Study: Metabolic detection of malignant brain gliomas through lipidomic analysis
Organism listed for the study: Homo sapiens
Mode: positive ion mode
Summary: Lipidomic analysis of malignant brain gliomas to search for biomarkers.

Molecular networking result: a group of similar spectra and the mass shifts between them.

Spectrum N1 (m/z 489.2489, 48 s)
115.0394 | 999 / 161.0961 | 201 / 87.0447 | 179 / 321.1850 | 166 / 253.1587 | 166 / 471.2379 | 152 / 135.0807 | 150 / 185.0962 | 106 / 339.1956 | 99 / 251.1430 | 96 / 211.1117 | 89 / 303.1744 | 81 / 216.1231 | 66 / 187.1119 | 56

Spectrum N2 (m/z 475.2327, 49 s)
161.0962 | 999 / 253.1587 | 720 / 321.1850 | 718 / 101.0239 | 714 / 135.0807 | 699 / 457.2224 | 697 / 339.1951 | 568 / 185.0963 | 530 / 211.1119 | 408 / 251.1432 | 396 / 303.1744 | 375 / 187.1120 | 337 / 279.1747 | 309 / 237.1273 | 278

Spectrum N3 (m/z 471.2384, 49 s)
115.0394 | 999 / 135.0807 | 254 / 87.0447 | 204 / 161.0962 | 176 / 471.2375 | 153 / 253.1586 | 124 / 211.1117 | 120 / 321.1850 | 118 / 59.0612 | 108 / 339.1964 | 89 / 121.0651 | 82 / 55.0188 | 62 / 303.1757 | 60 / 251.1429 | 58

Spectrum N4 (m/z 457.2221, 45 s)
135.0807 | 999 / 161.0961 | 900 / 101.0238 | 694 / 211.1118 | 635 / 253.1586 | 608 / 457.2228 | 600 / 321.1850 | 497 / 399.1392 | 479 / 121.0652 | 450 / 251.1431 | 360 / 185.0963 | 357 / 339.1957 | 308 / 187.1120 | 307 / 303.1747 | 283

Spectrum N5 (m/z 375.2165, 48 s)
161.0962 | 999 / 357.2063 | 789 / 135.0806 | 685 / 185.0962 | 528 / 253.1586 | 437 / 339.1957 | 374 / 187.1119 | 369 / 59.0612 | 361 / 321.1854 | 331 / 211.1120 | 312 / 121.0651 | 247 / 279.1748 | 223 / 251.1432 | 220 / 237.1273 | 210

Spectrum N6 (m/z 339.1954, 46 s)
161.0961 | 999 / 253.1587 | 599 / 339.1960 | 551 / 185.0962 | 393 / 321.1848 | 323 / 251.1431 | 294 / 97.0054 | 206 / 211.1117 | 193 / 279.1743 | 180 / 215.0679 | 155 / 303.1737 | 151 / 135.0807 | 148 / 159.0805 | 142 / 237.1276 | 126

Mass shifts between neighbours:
N2 vs N5: delta m/z 100.0161, +C4H4O3
N5 vs N6: delta m/z 36.0211, +H4O2
N4 vs N5: delta m/z 82.0056, +C4H2O2
N1 vs N2: delta m/z 14.0162, +CH2
N3 vs N4: delta m/z 14.0163, +CH2

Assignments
N5: C22H30O5, seen as [M+H]+. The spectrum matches methylprednisolone, CC1CC2C(C(O)CC3(C)C2CCC3(O)C(=O)CO)C2(C)C=CC(=O)C=C12 (MSI level 2). Alternative with the same formula: CC1=C2CC(=O)C=CC2(C)C2C(O)CC3(C)C(CCC3(O)C(=O)CO)C2C1. Belongs to Lipids and lipid-like molecules > Steroids and steroid derivatives.
N2: Peaks explained: 253.1587 C18H21O+, 161.0962 C11H13O+. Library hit: Methylprednisolone hemisuccinate; C26H34O8; [M+H]+; CC1CC2C(C(O)CC3(C)C2CCC3(O)C(=O)COC(=O)CCC(=O)O)C2(C)C=CC(=O)C=C12. Ambiguous: CC1=C2CC(=O)C=CC2(C)C2C(O)CC3(C)C(CCC3(O)C(=O)COC(=O)CCC(=O)O)C2C1 fits too. Belongs to Steroids and steroid derivatives.
N6: Ion formula C22H27O3+; adduct and structure open. Class: Steroids and steroid derivatives. May be an in-source fragment. May be an in-source fragment of N4.
N4: Peaks explained: 211.1118 C15H15O+, 161.0961 C11H13O+, 135.0807 C9H11O+, 101.0238 C4H5O3+. Ion formula C26H33O7+; adduct and structure open. Class: Steroids and steroid derivatives. (p = 1.00) May be an in-source fragment of N2.
N1: C27H37O8+; most likely C27H36O8 as [M+H]+. No structure assigned. Class: Steroids and steroid derivatives. (p = 0.92)
N3: Ion formula C27H35O7+; adduct and structure open. Class: Steroids and steroid derivatives. (p = 0.98) May be an in-source fragment of N1.
